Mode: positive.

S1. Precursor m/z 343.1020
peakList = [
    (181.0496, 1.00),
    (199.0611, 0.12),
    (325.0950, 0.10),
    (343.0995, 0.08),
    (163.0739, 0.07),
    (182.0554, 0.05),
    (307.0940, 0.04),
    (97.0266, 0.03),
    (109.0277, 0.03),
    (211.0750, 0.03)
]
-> Ion formula C15H19O9+; adduct and structure open. Confidence 0.99. Retention time: 2.8 min.
Annotated peaks: m/z 343.0995 C15H19O9+ (precursor) | m/z 199.0611 C9H11O5+ | m/z 181.0496 C9H9O4+ | m/z 163.0739 C10H11O2+

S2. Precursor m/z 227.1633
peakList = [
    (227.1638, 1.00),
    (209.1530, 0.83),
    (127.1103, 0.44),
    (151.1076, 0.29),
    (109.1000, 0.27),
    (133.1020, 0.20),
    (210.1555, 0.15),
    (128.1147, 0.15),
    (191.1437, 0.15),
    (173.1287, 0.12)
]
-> Ion C13H23O3+, likely [M+H]+ of C13H22O3; structure open. Confidence 0.92. Retention time: 2.9 min.
Annotated peaks: m/z 227.1638 C13H23O3+ (precursor) | m/z 209.1530 C13H21O2+ | m/z 191.1437 C13H19O+ | m/z 133.1020 C10H13+ | m/z 127.1103 C8H15O+ | m/z 109.1000 C8H13+

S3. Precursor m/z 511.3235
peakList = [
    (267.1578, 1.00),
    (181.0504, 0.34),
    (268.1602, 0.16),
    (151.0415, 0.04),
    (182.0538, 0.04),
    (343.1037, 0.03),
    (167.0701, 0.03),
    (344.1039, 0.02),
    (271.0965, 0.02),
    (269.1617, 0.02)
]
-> Ion formula C26H48NaO8+; adduct and structure open. Confidence 0.98. Retention time: 3.0 min.
Annotated peaks: m/z 181.0504 C9H9O4+

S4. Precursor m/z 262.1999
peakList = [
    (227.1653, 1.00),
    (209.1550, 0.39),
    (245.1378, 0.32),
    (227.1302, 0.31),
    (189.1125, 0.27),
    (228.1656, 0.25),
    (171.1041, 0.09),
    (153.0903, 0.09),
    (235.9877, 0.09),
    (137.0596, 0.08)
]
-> Ion C13H28NO4+, likely [M+NH4]+ of C13H24O4; structure open. Confidence 0.93. Retention time: 3.0 min.
Annotated peaks: m/z 227.1653 C13H23O3+ | m/z 209.1550 C13H21O2+ | m/z 189.1125 C9H17O4+ | m/z 137.0596 C8H9O2+

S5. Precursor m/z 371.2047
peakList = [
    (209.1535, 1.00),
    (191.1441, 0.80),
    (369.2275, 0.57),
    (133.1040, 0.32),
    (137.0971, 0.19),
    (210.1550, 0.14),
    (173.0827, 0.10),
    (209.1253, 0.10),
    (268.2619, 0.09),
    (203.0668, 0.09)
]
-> Ion formula C19H31O7+; adduct and structure open. Confidence 0.94. Retention time: 3.0 min.
Annotated peaks: m/z 209.1535 C13H21O2+ | m/z 191.1441 C13H19O+ | m/z 137.0971 C9H13O+

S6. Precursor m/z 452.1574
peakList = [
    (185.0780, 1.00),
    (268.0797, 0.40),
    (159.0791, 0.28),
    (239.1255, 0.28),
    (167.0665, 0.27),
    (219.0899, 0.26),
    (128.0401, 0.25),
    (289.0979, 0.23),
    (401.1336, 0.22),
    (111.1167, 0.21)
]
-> Not annotated. Retention time: 3.0 min.

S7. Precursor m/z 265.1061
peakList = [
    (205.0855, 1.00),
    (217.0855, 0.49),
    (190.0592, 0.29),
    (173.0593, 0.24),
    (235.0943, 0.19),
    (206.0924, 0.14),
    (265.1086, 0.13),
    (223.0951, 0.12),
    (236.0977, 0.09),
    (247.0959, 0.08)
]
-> Ion formula C14H17O5+; adduct and structure open. Confidence 0.99. Retention time: 3.0 min.
Annotated peaks: m/z 265.1086 C14H17O5+ (precursor) | m/z 247.0959 C14H15O4+ | m/z 235.0943 C13H15O4+ | m/z 223.0951 C12H15O4+ | m/z 217.0855 C13H13O3+ | m/z 205.0855 C12H13O3+ | m/z 173.0593 C11H9O2+

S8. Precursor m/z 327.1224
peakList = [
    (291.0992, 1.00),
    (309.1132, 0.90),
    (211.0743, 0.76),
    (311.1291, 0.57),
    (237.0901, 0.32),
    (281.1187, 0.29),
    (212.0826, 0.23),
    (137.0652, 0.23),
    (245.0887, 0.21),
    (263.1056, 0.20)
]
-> Ion formula C19H19O5+; adduct and structure open. Confidence 0.98. Retention time: 3.1 min.
Annotated peaks: m/z 309.1132 C19H17O4+ | m/z 291.0992 C19H15O3+ | m/z 281.1187 C18H17O3+ | m/z 263.1056 C18H15O2+ | m/z 237.0901 C16H13O2+ | m/z 211.0743 C14H11O2+

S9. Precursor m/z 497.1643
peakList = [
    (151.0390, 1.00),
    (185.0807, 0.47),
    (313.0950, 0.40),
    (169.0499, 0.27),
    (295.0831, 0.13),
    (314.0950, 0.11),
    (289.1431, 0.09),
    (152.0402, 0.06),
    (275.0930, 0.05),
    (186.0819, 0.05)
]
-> Ion C23H29O12+, likely [M+H]+ of C23H28O12; structure open. Confidence 0.97. Retention time: 3.3 min.
Annotated peaks: m/z 295.0831 C14H15O7+ | m/z 289.1431 C17H21O4+ | m/z 275.0930 C15H15O5+ | m/z 185.0807 C9H13O4+ | m/z 169.0499 C8H9O4+ | m/z 151.0390 C8H7O3+
Chance of each structure for C23H28O12 [M+H]+: COc1cc(C(=O)OCC2OC(Oc3cc(OC)c(OC)c(OC)c3)C(O)C(O)C2O)ccc1O 44% | other 56%

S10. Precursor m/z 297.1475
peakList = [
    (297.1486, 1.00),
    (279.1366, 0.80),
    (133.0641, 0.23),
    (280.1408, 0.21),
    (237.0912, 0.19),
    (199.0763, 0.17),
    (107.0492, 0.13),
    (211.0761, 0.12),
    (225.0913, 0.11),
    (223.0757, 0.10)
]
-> Ion formula C19H21O3+; adduct and structure open. Confidence 1.00. Retention time: 3.3 min.
Annotated peaks: m/z 297.1486 C19H21O3+ (precursor) | m/z 279.1366 C19H19O2+ | m/z 237.0912 C16H13O2+ | m/z 225.0913 C15H13O2+ | m/z 223.0757 C15H11O2+ | m/z 211.0761 C14H11O2+ | m/z 199.0763 C13H11O2+ | m/z 133.0641 C9H9O+ | m/z 107.0492 C7H7O+

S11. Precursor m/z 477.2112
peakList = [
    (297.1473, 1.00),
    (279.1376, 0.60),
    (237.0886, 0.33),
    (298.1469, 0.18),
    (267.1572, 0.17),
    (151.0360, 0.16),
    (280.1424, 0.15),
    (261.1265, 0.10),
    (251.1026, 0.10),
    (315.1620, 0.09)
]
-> Ion C25H33O9+, likely [M+H]+ of C25H32O9; structure open. Confidence 0.96. Retention time: 3.3 min.
Annotated peaks: m/z 297.1473 C19H21O3+ | m/z 279.1376 C19H19O2+ | m/z 267.1572 C15H23O4+ | m/z 261.1265 C19H17O+

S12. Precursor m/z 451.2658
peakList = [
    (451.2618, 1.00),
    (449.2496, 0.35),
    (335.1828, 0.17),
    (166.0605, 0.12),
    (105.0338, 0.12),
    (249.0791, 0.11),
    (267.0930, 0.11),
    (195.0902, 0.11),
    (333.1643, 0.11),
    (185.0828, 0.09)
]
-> No confident match or formula. Retention time: 3.8 min.

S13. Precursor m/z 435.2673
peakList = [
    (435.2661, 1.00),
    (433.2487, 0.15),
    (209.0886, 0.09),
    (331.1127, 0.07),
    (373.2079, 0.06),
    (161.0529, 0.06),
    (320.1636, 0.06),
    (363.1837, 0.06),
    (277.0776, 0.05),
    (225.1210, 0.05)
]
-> No confident match or formula. Retention time: 4.0 min.

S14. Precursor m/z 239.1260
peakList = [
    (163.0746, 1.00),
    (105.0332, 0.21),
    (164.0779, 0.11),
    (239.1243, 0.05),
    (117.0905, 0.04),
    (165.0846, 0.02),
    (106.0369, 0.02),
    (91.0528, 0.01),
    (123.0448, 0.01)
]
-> Ion C13H19O4+, likely [M+H]+ of C13H18O4; structure open. Confidence 1.00. Retention time: 4.0 min.
Annotated peaks: m/z 163.0746 C10H11O2+ | m/z 105.0332 C7H5O+
Chance of each structure for C13H18O4 [M+H]+: 1-(2-hydroxypropoxy)propan-2-yl benzoate, CC(O)COCC(C)OC(=O)c1ccccc1 30% | 3-(3-hydroxypropoxy)propyl benzoate, O=C(OCCCOCCCO)c1ccccc1 12% | 2-(2-hydroxypropoxy)propyl benzoate, CC(O)COC(C)COC(=O)c1ccccc1 6% | 1-(1-hydroxypropan-2-yloxy)propan-2-yl benzoate, CC(CO)OCC(C)OC(=O)c1ccccc1 6% | 2-(1-hydroxypropan-2-yloxy)propyl benzoate, CC(CO)OC(C)COC(=O)c1ccccc1 3% | other 43%

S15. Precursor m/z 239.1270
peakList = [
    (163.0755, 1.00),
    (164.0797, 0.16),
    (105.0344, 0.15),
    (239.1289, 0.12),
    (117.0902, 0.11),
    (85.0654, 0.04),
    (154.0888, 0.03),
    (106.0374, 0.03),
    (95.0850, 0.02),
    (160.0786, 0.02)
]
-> Ion C13H19O4+, likely [M+H]+ of C13H18O4; structure open. Likely class: Benzene and substituted derivatives. Confidence 0.99. Retention time: 4.1 min.
Annotated peaks: m/z 239.1289 C13H19O4+ (precursor) | m/z 163.0755 C10H11O2+ | m/z 117.0902 C6H13O2+ | m/z 105.0344 C7H5O+
Chance of each structure for C13H18O4 [M+H]+: 1-(2-hydroxypropoxy)propan-2-yl benzoate, CC(O)COCC(C)OC(=O)c1ccccc1 30% | 3-(3-hydroxypropoxy)propyl benzoate, O=C(OCCCOCCCO)c1ccccc1 12% | 2-(2-hydroxypropoxy)propyl benzoate, CC(O)COC(C)COC(=O)c1ccccc1 6% | 1-(1-hydroxypropan-2-yloxy)propan-2-yl benzoate, CC(CO)OCC(C)OC(=O)c1ccccc1 6% | 2-(1-hydroxypropan-2-yloxy)propyl benzoate, CC(CO)OC(C)COC(=O)c1ccccc1 3% | other 43%

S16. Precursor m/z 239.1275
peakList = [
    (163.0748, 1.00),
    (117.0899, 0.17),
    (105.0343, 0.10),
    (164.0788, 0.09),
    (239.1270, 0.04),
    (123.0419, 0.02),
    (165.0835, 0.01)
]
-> Ion C13H19O4+, likely [M+H]+ of C13H18O4; structure open. Confidence 0.99. Retention time: 4.1 min.
Annotated peaks: m/z 239.1270 C13H19O4+ (precursor) | m/z 163.0748 C10H11O2+ | m/z 117.0899 C6H13O2+ | m/z 105.0343 C7H5O+
Chance of each structure for C13H18O4 [M+H]+: 1-(2-hydroxypropoxy)propan-2-yl benzoate, CC(O)COCC(C)OC(=O)c1ccccc1 30% | 3-(3-hydroxypropoxy)propyl benzoate, O=C(OCCCOCCCO)c1ccccc1 12% | 2-(2-hydroxypropoxy)propyl benzoate, CC(O)COC(C)COC(=O)c1ccccc1 6% | 1-(1-hydroxypropan-2-yloxy)propan-2-yl benzoate, CC(CO)OCC(C)OC(=O)c1ccccc1 6% | 2-(1-hydroxypropan-2-yloxy)propyl benzoate, CC(CO)OC(C)COC(=O)c1ccccc1 3% | other 43%

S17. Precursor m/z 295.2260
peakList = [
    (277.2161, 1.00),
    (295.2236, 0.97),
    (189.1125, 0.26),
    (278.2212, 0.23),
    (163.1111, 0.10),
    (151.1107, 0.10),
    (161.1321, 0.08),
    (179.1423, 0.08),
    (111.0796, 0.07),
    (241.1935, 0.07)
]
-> Ion formula C18H31O3+; adduct and structure open. Confidence 0.99. Retention time: 4.2 min.
Annotated peaks: m/z 295.2236 C18H31O3+ (precursor) | m/z 277.2161 C18H29O2+ | m/z 241.1935 C18H25+ | m/z 179.1423 C12H19O+ | m/z 163.1111 C11H15O+ | m/z 161.1321 C12H17+ | m/z 151.1107 C10H15O+ | m/z 111.0796 C7H11O+

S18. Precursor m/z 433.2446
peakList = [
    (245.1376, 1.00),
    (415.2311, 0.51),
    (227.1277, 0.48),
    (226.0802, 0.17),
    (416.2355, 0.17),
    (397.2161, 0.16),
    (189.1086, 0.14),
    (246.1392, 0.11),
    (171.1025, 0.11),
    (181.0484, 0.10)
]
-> Tentative composition C21H37O9+. Retention time: 4.3 min.
Annotated peaks: m/z 415.2311 C21H35O8+ | m/z 245.1376 C12H21O5+ | m/z 227.1277 C12H19O4+ | m/z 181.0484 C9H9O4+ | m/z 171.1025 C9H15O3+

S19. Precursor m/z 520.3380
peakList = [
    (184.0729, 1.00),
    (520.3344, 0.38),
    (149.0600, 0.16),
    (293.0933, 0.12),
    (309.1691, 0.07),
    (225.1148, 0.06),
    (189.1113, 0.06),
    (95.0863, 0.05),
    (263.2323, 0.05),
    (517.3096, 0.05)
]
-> Level 3: LPC 18:2 | C26H50NO7P | [M+H]+. Retention time: 5.6 min.
Annotated peaks: m/z 520.3344 C26H51NO7P+ (precursor) | m/z 189.1113 C9H17O4+ | m/z 184.0729 C5H15NO4P+ | m/z 149.0600 C9H9O2+ | m/z 95.0863 C7H11+

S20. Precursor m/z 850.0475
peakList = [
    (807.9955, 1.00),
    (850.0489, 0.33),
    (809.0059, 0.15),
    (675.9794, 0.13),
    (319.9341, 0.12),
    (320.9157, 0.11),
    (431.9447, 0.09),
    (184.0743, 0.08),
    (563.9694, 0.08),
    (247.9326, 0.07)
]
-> Unassigned. Retention time: 5.6 min.

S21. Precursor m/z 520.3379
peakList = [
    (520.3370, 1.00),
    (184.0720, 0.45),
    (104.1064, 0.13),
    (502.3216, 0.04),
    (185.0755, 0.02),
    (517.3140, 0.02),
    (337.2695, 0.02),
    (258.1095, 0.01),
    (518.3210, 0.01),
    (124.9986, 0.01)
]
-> Level 3: LPC 18:2 | C26H50NO7P | [M+H]+. Retention time: 5.7 min.
Annotated peaks: m/z 520.3370 C26H51NO7P+ (precursor) | m/z 184.0720 C5H15NO4P+ | m/z 104.1064 C5H14NO+

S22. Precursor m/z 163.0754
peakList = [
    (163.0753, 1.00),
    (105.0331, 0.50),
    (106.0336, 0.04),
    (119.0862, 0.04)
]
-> Ion formula C10H11O2+; adduct and structure open. May be an in-source fragment. Confidence 1.00. Retention time: 5.9 min.
Annotated peaks: m/z 163.0753 C10H11O2+ (precursor) | m/z 119.0862 C9H11+ | m/z 105.0331 C7H5O+

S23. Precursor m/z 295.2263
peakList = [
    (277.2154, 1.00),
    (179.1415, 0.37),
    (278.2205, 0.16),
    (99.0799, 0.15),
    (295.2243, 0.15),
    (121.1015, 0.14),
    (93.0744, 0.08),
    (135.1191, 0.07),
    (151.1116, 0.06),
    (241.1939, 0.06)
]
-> Ion C18H31O3+, likely [M+H]+ of C18H30O3; structure open. Confidence 0.98. Retention time: 6.1 min.
Annotated peaks: m/z 295.2243 C18H31O3+ (precursor) | m/z 277.2154 C18H29O2+ | m/z 241.1939 C18H25+ | m/z 179.1415 C12H19O+ | m/z 151.1116 C10H15O+ | m/z 121.1015 C9H13+ | m/z 99.0799 C6H11O+

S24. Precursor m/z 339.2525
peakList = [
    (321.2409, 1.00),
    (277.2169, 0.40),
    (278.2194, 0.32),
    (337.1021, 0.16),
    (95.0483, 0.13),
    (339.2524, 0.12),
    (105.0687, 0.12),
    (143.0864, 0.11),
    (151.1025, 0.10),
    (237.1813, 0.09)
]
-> Ion formula C20H35O4+; adduct and structure open. Confidence 0.96. Retention time: 6.2 min.
Annotated peaks: m/z 339.2524 C20H35O4+ (precursor) | m/z 321.2409 C20H33O3+ | m/z 277.2169 C18H29O2+ | m/z 143.0864 C11H11+ | m/z 105.0687 C8H9+ | m/z 95.0483 C6H7O+

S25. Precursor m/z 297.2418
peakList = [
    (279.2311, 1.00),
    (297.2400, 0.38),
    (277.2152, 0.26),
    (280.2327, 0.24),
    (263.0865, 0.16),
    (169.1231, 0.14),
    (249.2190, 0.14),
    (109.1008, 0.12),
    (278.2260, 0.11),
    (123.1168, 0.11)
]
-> Ion formula C18H33O3+; adduct and structure open. Confidence 0.96. Retention time: 6.3 min.
Annotated peaks: m/z 297.2400 C18H33O3+ (precursor) | m/z 279.2311 C18H31O2+ | m/z 249.2190 C17H29O+ | m/z 169.1231 C10H17O2+ | m/z 123.1168 C9H15+ | m/z 109.1008 C8H13+

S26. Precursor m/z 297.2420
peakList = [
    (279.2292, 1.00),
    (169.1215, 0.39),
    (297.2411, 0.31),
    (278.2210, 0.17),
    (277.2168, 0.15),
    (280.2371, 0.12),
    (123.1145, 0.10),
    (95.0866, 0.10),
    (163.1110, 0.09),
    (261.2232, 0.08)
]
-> Ion C18H33O3+, likely [M+H]+ of C18H32O3; structure open. Confidence 0.84. Retention time: 6.4 min.
Annotated peaks: m/z 297.2411 C18H33O3+ (precursor) | m/z 279.2292 C18H31O2+ | m/z 169.1215 C10H17O2+ | m/z 163.1110 C11H15O+ | m/z 95.0866 C7H11+

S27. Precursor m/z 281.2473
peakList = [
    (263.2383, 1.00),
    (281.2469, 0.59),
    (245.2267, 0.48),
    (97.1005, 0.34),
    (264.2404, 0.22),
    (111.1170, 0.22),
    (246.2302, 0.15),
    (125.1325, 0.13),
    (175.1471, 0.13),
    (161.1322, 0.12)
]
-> Ion formula C18H33O2+; adduct and structure open. Confidence 1.00. Retention time: 7.4 min.
Annotated peaks: m/z 281.2469 C18H33O2+ (precursor) | m/z 263.2383 C18H31O+ | m/z 245.2267 C18H29+ | m/z 125.1325 C9H17+ | m/z 111.1170 C8H15+ | m/z 97.1005 C7H13+

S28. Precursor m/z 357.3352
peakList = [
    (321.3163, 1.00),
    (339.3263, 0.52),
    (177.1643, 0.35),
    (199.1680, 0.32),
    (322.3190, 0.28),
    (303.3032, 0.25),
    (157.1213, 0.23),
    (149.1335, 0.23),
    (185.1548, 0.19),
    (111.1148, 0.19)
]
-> Ion C22H45O3+, likely [M+H]+ of C22H44O3; structure open. Likely class: Fatty Acyls. Confidence 0.95. Retention time: 7.6 min.
Annotated peaks: m/z 339.3263 C22H43O2+ | m/z 321.3163 C22H41O+ | m/z 303.3032 C22H39+ | m/z 199.1680 C12H23O2+ | m/z 185.1548 C11H21O2+ | m/z 177.1643 C13H21+ | m/z 157.1213 C9H17O2+ | m/z 149.1335 C11H17+

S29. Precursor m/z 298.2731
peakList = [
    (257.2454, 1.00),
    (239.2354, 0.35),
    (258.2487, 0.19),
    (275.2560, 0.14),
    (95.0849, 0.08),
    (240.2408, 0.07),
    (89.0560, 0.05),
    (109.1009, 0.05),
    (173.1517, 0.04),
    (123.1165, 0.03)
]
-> Ion formula C18H36NO2+; adduct and structure open. Confidence 0.95. Retention time: 7.6 min.
Annotated peaks: m/z 257.2454 C16H33O2+ | m/z 239.2354 C16H31O+ | m/z 109.1009 C8H13+ | m/z 95.0849 C7H11+

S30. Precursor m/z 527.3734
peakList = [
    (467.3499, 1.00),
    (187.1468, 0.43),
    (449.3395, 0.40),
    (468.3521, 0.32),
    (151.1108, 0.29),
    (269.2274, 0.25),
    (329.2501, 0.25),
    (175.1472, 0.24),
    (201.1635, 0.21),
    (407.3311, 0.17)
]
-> Ion formula C33H51O5+; adduct and structure open. Confidence 0.99. Retention time: 7.9 min.
Annotated peaks: m/z 467.3499 C31H47O3+ | m/z 449.3395 C31H45O2+ | m/z 407.3311 C29H43O+ | m/z 269.2274 C20H29+ | m/z 201.1635 C15H21+ | m/z 187.1468 C14H19+ | m/z 175.1472 C13H19+ | m/z 151.1108 C10H15O+
Chance of each structure for C33H50O5 [M+H]+: COC(=O)C12CCC3(C)C(=CCC4C5(C)CCC(=O)C(C)(C)C5CCC43C)C1CC(C)(C)C(OC(C)=O)C2 6% | COC(=O)C12CCC(C)=C(C=CC34OC3(C)CCC3C(C)(C)C(OC(C)=O)CCC34C)C1CC(C)(C)CC2 5% | other 89%

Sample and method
Mass spectrometer: maXis
This injection: run type: blank
Title: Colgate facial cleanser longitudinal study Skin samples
